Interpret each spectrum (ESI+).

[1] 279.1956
33-100%: 279.196 [precursor],247.170 [C16H23O2+ (CH4O lost)],205.122 [C13H17O2+ (C4H10O lost)]. 8-33%: 247.133,219.174 [C15H23O+ (C2H4O2 lost)],205.158 [C14H21O+ (C3H6O2 lost)],201.164 [C15H21+ (C2H6O3 lost)],163.112 [C11H15O+],159.117 [C12H15+],145.101 [C11H13+].
Result: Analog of Methyl jasmonate (CCC=CCC1C(=O)CCC1CC(=O)OC); mass difference +54.0470, +C4H6. Ion C17H27O3+, neutral C17H26O3. The scaffold is a hypothesis. Eluted at 10.1 min.

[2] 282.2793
33-100%: 282.280 [precursor],247.242 [C18H31+ (H2O + NH3 lost)],97.101 [C7H13+],95.086 [C7H11+],83.086 [C6H11+]. 8-33%: 265.253 [C18H33O+ (NH3 lost)],149.133 [C11H17+],135.117 [C10H15+],121.101 [C9H13+],81.070 [C6H9+].
Result: Ion formula C18H36NO+; adduct and structure open. Likely class: Fatty Acyls. Confidence 1.00. Eluted at 10.1 min.

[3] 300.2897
33-100%: 282.279 [C18H36NO+ (H2O lost)],265.253 [C18H33O+ (H2O + NH3 lost)],247.242 [C18H31+ (2 H2O + NH3 lost)],97.101 [C7H13+],83.086 [C6H11+]. 8-33%: 149.133 [C11H17+],135.117 [C10H15+],121.101 [C9H13+],95.086 [C7H11+],81.070 [C6H9+].
Result: Ion formula C18H38NO2+; adduct and structure open. Confidence 1.00. Eluted at 10.1 min.

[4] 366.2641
33-100%: 149.096 [C10H13O+],145.101 [C11H13+],107.049 [C7H7O+],93.070 [C7H9+],91.054 [C7H7+]. 8-33%: 131.086 [C10H11+],121.101 [C9H13+],107.086 [C8H11+],105.070 [C8H9+],101.060 [C5H9O2+].
Result: C21H36NO4+; most likely C21H32O4 as [M+NH4]+. No structure assigned. Confidence 0.99. Eluted at 10.1 min.

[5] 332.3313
33-100%: 332.331 [precursor],91.054 [C7H7+]. 8-33%: 240.269 [C16H34N+ (C7H8 lost)]. 0-8%: 279.232,119.086 [C9H11+],95.086 [C7H11+].
Result: Benzyl-dimethyl-tetradecylammonium, CCCCCCCCCCCCCC[N+](C)(C)Cc1ccccc1 or a close isomer (C23H42N, [M]+). Likely class: Benzene and substituted derivatives. Confidence 0.95. Eluted at 10.2 min.
Structure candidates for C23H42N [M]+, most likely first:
  0.95 Benzyl-dimethyl-tetradecylammonium, CCCCCCCCCCCCCC[N+](C)(C)Cc1ccccc1
  0.05 none of these

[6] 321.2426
33-100%: 303.232 [C20H31O2+ (H2O lost)],247.170 [C16H23O2+ (C4H10O lost)],219.138 [C14H19O2+],149.133 [C11H17+],121.101 [C9H13+],109.101 [C8H13+],107.086 [C8H11+],81.070 [C6H9+]. 8-33%: 123.117 [C9H15+],95.086 [C7H11+].
Result: C20H33O3+; most likely C20H32O3 as [M+H]+. No structure assigned. Likely class: Prenol lipids. Confidence 0.81. Eluted at 10.2 min.

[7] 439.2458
33-100%: 285.243 [C17H33O3+],155.011 [C3H8O5P+]. 8-33%: 421.235 [C20H38O7P+ (H2O lost)],109.101 [C8H13+],98.984 [H4O4P+],95.086 [C7H11+],81.070 [C6H9+]. 0-8%: 211.206 [C14H27O+],123.117 [C9H15+],85.101 [C6H13+].
Result: Ion formula C20H40O8P+; adduct and structure open. Likely class: Glycerophospholipids. Confidence 0.97. Eluted at 10.2 min.

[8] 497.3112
33-100%: 461.290 [C27H41O6+ (2 H2O lost)],393.227 [C22H33O6+],193.159 [C13H21O+],145.101 [C11H13+],109.101 [C8H13+],83.049 [C5H7O+]. 8-33%: 303.196 [C19H27O3+],229.123 [C15H17O2+],205.122 [C13H17O2+],159.117 [C12H15+].
Result: Ion formula C27H45O8+; adduct and structure open. Confidence 0.98. Eluted at 10.2 min.

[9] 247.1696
33-100%: 247.169 [precursor],201.164 [C15H21+ (CH2O2 lost)],159.117 [C12H15+ (C4H8O2 lost)],145.101 [C11H13+]. 8-33%: 219.175 [C15H23O+ (CO lost)],205.122 [C13H17O2+ (C3H6 lost)],191.107 [C12H15O2+ (C4H8 lost)],131.086 [C10H11+],124.087,89.060.
Result: Ion formula C16H23O2+; adduct and structure open. Confidence 1.00. Eluted at 10.2 min.

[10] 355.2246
33-100%: 199.073 [C6H16O5P+]. 8-33%: 355.226 [precursor],299.162 [C12H28O6P+ (C4H8 lost)],255.136 [C10H24O5P+],143.011 [C2H8O5P+],101.096 [C6H13O+],98.984 [H4O4P+],83.086 [C6H11+]. 0-8%: 125.000 [C2H6O4P+].
Result: C16H36O6P+; most likely C16H35O6P as [M+H]+. No structure assigned. Likely class: Organic phosphoric acids and derivatives. Confidence 0.98. Eluted at 10.3 min.
Structure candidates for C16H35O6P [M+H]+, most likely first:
  0.22 CCCCOCCOP(=O)(OCCCC)OCCOCCCC (in silico)
  0.78 none of these

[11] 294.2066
33-100%: 221.117 [C13H17O3+ (C4H11N lost)],203.107. 8-33%: 175.112 [C12H15O+],165.055 [C9H9O3+],161.096 [C11H13O+]. 0-8%: 179.107 [C11H15O2+].
Result: Ion formula C17H28NO3+; adduct and structure open. Likely class: Benzene and substituted derivatives. Confidence 1.00. Eluted at 10.3 min.

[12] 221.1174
33-100%: 221.117 [precursor],179.107 [C11H15O2+ (C2H2O lost)],165.055 [C9H9O3+ (C4H8 lost)],161.096 [C11H13O+ (C2H4O2 lost)]. 8-33%: 203.107 [C13H15O2+ (H2O lost)],175.112 [C12H15O+ (CH2O2 lost)],147.117 [C11H15+ (C2H2O3 lost)],137.060 [C8H9O2+ (C5H8O lost)]. 0-8%: 109.101 [C8H13+],105.070 [C8H9+].
Result: Ion formula C13H17O3+; adduct and structure open. Confidence 1.00. Eluted at 10.3 min.

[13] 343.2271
33-100%: 343.227 [precursor],311.164,299.259,298.274,110.105,109.101 [C8H13+],95.086 [C7H11+],93.070 [C7H9+],91.054 [C7H7+],81.070 [C6H9+].
Result: Ion formula C22H31O3+; adduct and structure open. Confidence 1.00. Eluted at 10.3 min.

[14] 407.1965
33-100%: 371.220 [C21H32NaO4+ (HCl lost)]. 8-33%: 407.194 [precursor],259.131 [C14H20NaO3+]. 0-8%: 119.086 [C9H11+],109.101 [C8H13+],107.086 [C8H11+],95.086 [C7H11+].
Result: C21H33ClNaO4+; most likely C21H33ClO4 as [M+Na]+. No structure assigned. Confidence 0.97. Eluted at 10.3 min.
Structure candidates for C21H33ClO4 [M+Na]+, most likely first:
  0.23 O=C(O)CCCC=CCC1C(Cl)CC(O)C1C=CC(O)C1CCCCC1
  0.09 COC(=O)CCCCCCC1C(Cl)CC(O)C1C#CC1(O)CCCCC1
  0.68 none of these

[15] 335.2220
33-100%: 317.212 [C20H29O3+ (H2O lost)],261.185 [C17H25O2+ (C3H6O2 lost)],163.076 [C10H11O2+]. 8-33%: 335.223 [precursor],289.216 [C19H29O2+ (CH2O2 lost)],191.107 [C12H15O2+],175.112 [C12H15O+],149.096 [C10H13O+],135.117 [C10H15+],107.086 [C8H11+].
Result: Ion formula C20H31O4+; adduct and structure open. Confidence 1.00. Eluted at 10.3 min.

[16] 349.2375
33-100%: 349.242 [precursor],317.211 [C20H29O3+ (CH4O lost)],261.185 [C17H25O2+ (C4H8O2 lost)],163.076 [C10H11O2+],149.096 [C10H13O+],135.117 [C10H15+],107.086 [C8H11+],95.086 [C7H11+],93.070 [C7H9+],81.070 [C6H9+].
Result: Ion formula C21H33O4+; adduct and structure open. Confidence 0.99. Eluted at 10.4 min.

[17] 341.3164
33-100%: 313.322 [C19H41N2O+ (CO lost)],212.165 [C12H22NO2+],172.170 [C10H22NO+],170.154 [C10H20NO+],142.159 [C9H20N+]. 8-33%: 341.317 [precursor]. 0-8%: 184.170 [C11H22NO+].
Result: C20H41N2O2+; most likely C20H40N2O2 as [M+H]+. No structure assigned. Confidence 0.99. Eluted at 10.4 min.

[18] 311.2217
33-100%: 279.197,247.170 [C16H23O2+ (C2H8O2 lost)],215.143 [C15H19O+ (C3H12O3 lost)],197.133 [C15H17+],173.133,171.117 [C13H15+],131.086 [C10H11+],119.086 [C9H11+],93.070 [C7H9+],91.054 [C7H7+].
Result: Ion formula C18H31O4+; adduct and structure open. Confidence 1.00. Eluted at 10.4 min.

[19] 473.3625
33-100%: 237.185 [C15H25O2+],140.038,133.101 [C10H13+],121.102 [C9H13+],109.101 [C8H13+],107.086 [C8H11+],105.070 [C8H9+]. 8-33%: 119.085 [C9H11+],93.070 [C7H9+],81.070 [C6H9+].
Result: Ion formula C30H49O4+; adduct and structure open. Confidence 1.00. Eluted at 10.4 min.

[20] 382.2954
33-100%: 159.117 [C12H15+],145.101 [C11H13+],133.101 [C10H13+],131.086 [C10H11+],119.086 [C9H11+],117.070 [C9H9+],95.086 [C7H11+],93.070 [C7H9+],91.054 [C7H7+],81.070 [C6H9+].
Result: Ion formula C22H40NO4+; adduct and structure open. Confidence 0.98. Eluted at 10.4 min.

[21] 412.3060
33-100%: 161.096 [C11H13O+],139.076 [C8H11O2+],133.101 [C10H13+],119.086 [C9H11+],117.070 [C9H9+],107.086 [C8H11+],99.044 [C5H7O2+],93.070 [C7H9+],91.054 [C7H7+],81.070 [C6H9+].
Result: Ion formula C23H42NO5+; adduct and structure open. Confidence 0.97. Eluted at 10.4 min.

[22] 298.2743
33-100%: 298.276 [precursor],280.264 [C18H34NO+ (H2O lost)],263.237 [C18H31O+ (H2O + NH3 lost)],245.226 [C18H29+ (2 H2O + NH3 lost)],155.143 [C10H19O+],109.101 [C8H13+],97.101 [C7H13+],95.086 [C7H11+],83.086 [C6H11+],81.070 [C6H9+].
Result: Ion formula C18H36NO2+; adduct and structure open. Likely class: Fatty Acyls. Confidence 1.00. Eluted at 10.4 min.

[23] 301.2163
33-100%: 301.216 [precursor],283.206 [C20H27O+ (H2O lost)],259.206 [C18H27O+ (C2H2O lost)],241.195 [C18H25+ (C2H4O2 lost)],151.112 [C10H15O+],109.101 [C8H13+],107.086 [C8H11+]. 8-33%: 269.154,159.081 [C11H11O+],133.101 [C10H13+].
Result: Ion formula C20H29O2+; adduct and structure open. Confidence 1.00. Eluted at 10.5 min.

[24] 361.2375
33-100%: 149.096 [C10H13O+],145.065 [C10H9O+],131.086 [C10H11+],119.086 [C9H11+],117.070 [C9H9+],97.065 [C6H9O+],91.054 [C7H7+],81.070 [C6H9+]. 8-33%: 109.065 [C7H9O+],107.049 [C7H7O+].
Result: C22H33O4+; most likely C22H32O4 as [M+H]+. No structure assigned. Confidence 0.76. Eluted at 10.5 min.

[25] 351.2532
33-100%: 319.227 [C20H31O3+ (CH4O lost)]. 8-33%: 351.253 [precursor],181.122 [C11H17O2+],163.112 [C11H15O+],153.128 [C10H17O+],149.096 [C10H13O+],121.101 [C9H13+],107.086 [C8H11+],93.070 [C7H9+],81.070 [C6H9+].
Result: C21H35O4+; most likely C21H34O4 as [M+H]+. No structure assigned. Confidence 0.75. Eluted at 10.5 min.

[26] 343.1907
33-100%: 343.190 [precursor],311.166,298.274,149.060 [C9H9O2+],133.101 [C10H13+],129.055 [C6H9O3+],109.101 [C8H13+],101.060 [C5H9O2+],95.086 [C7H11+],81.070 [C6H9+].
Result: Ion formula C21H27O4+; adduct and structure open. Confidence 0.98. Eluted at 10.5 min.

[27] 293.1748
33-100%: 261.149 [C16H21O3+ (CH4O lost)],233.154 [C15H21O2+ (C2H4O2 lost)],129.055 [C6H9O3+],101.060 [C5H9O2+]. 8-33%: 191.107 [C12H15O2+]. 0-8%: 95.086 [C7H11+].
Result: C17H25O4+; most likely C17H24O4 as [M+H]+. No structure assigned. Confidence 1.00. Eluted at 10.5 min.
Structure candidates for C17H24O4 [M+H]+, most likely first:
  0.11 COC(=O)CCCC(=O)c1cc(C(C)C)c(OC)cc1C
  0.06 methyl 5-(4-ethoxy-2,3,6-trimethylphenyl)-5-oxopentanoate, CCOc1cc(C)c(C(=O)CCCC(=O)OC)c(C)c1C
  0.83 none of these

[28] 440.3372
33-100%: 201.127 [C14H17O+],183.117 [C14H15+],171.102 [C9H15O3+],161.096 [C11H13O+],159.117 [C12H15+],139.075 [C8H11O2+],133.101 [C10H13+],117.070 [C9H9+],93.070 [C7H9+],91.054 [C7H7+].
Result: Tentative composition C25H46NO5+. Confidence 0.88. Eluted at 10.6 min.

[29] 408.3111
33-100%: 133.101 [C10H13+],131.086 [C10H11+],119.086 [C9H11+],117.070 [C9H9+],109.101 [C8H13+],107.086 [C8H11+],95.086 [C7H11+],93.070 [C7H9+],91.054 [C7H7+],81.070 [C6H9+].
Result: C24H42NO4+; most likely C24H38O4 as [M+NH4]+. No structure assigned. Confidence 0.92. Eluted at 10.6 min.

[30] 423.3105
33-100%: 227.201 [C14H27O2+],195.174 [C13H23O+],177.164 [C13H21+],151.148 [C11H19+],121.101 [C9H13+],109.101 [C8H13+],107.086 [C8H11+],95.086 [C7H11+],81.070 [C6H9+]. 8-33%: 135.117 [C10H15+].
Result: Ion formula C25H43O5+; adduct and structure open. Confidence 0.99. Eluted at 10.6 min.

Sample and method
Source given for the study: Ocean Environmental Samples
MS platform: Q Exactive
Method: Q Exactive
Dataset: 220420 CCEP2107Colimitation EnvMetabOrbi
Keywords: Ocean
